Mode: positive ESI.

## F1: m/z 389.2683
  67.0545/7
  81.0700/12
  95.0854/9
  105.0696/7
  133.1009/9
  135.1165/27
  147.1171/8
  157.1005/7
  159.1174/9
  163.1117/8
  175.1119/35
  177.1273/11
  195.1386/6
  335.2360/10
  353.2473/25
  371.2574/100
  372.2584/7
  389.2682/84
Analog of 9-acetyl-17-hydroxy-10,14-dimethyl-20-oxahexacyclo[11.9.0.0<2,10>.0<4,9>.0<14, 19>.0<19,21>]docosane (CC(=O)C12CCCCC1CC1C3CC4OC45CC(O)CCC5(C)C3CCC12C); mass difference +1.9793, +O -CH2. Likely C24H36O4, observed as [M+H]+. The scaffold is a hypothesis. RT = 4.9 min.
Annotated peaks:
389.2682 = precursor
371.2574 = C24H35O3+ (loss of H2O)
353.2473 = C24H33O2+ (loss of 2 H2O)
335.2360 = C24H31O+ (loss of 3 H2O)
177.1273 = C12H17O+
175.1119 = C12H15O+
163.1117 = C11H15O+
159.1174 = C12H15+
157.1005 = C12H13+
147.1171 = C11H15+
135.1165 = C10H15+
133.1009 = C10H13+
105.0696 = C8H9+
95.0854 = C7H11+
81.0700 = C6H9+

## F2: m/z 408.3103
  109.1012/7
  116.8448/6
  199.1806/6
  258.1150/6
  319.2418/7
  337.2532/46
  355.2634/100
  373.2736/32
The ion is C24H42NO4+. Class: Steroids and steroid derivatives. Estimated probability 1.00. RT = 5.8 min.
Annotated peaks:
373.2736 = C24H37O3+ (loss of H2O + NH3)
355.2634 = C24H35O2+ (loss of 2 H2O + NH3)
337.2532 = C24H33O+ (loss of H9NO3)
319.2418 = C24H31+ (loss of H11NO4)
109.1012 = C8H13+

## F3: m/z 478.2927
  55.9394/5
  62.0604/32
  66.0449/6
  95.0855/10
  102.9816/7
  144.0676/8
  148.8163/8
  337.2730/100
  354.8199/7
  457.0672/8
Lipid: LPE 18:2 (C23H44NO7P, [M+H]+). RT = 6.0 min.
Annotated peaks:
337.2730 = C21H37O3+ (loss of C2H8NO4P)
95.0855 = C7H11+
62.0604 = C2H8NO+

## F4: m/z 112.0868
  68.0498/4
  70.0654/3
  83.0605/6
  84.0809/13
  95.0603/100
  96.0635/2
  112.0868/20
Best structure, with high confidence: Histamine, NCCc1c[nH]cn1 (C5H9N3, [M+H]+). Estimated probability 0.96. RT = 0.2 min.
Candidates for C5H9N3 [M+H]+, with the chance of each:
Histamine, NCCc1c[nH]cn1: 0.96
something else: 0.04
Annotated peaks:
112.0868 = precursor
95.0603 = C5H7N2+ (loss of NH3)
83.0605 = C4H7N2+ (loss of CH3N)

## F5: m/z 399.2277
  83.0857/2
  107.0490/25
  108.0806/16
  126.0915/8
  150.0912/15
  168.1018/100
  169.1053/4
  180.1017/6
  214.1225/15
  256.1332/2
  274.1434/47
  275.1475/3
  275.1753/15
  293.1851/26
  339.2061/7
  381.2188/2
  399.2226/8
Ion C23H31N2O4+, likely [M+H]+ of C23H30N2O4; structure open. Estimated probability 0.84. RT = 4.6 min.
Annotated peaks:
339.2061 = C21H27N2O2+ (loss of C2H4O2)
293.1851 = C16H25N2O3+ (loss of C7H6O)
275.1753 = C16H23N2O2+ (loss of C7H8O2)
274.1434 = C16H20NO3+ (loss of C7H11NO)
214.1225 = C14H16NO+ (loss of C9H15NO3)
180.1017 = C10H14NO2+
168.1018 = C9H14NO2+
150.0912 = C9H12NO+
126.0915 = C7H12NO+
108.0806 = C7H10N+
107.0490 = C7H7O+

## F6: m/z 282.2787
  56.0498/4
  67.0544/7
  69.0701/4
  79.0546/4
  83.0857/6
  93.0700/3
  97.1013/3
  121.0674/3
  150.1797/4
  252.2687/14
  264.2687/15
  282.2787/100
The ion is C18H36NO+. Estimated probability 1.00. RT = 6.0 min.
Annotated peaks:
282.2787 = precursor
264.2687 = C18H34N+ (loss of H2O)
252.2687 = C17H34N+ (loss of CH2O)
97.1013 = C7H13+ (loss of C11H23NO)
93.0700 = C7H9+ (loss of C11H27NO)
83.0857 = C6H11+ (loss of C12H25NO)
79.0546 = C6H7+
69.0701 = C5H9+
67.0544 = C5H7+
56.0498 = C3H6N+

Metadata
Organism or sample type: Rattus norvegicus
Acquired on: Q Exactive
Sample: material: cecum; extract: 50% MeOH; setting: site NY; method: C18 reverse phase, positive mode, Q Exactive
Study: CMI - SEED - Cecum Metabolomics
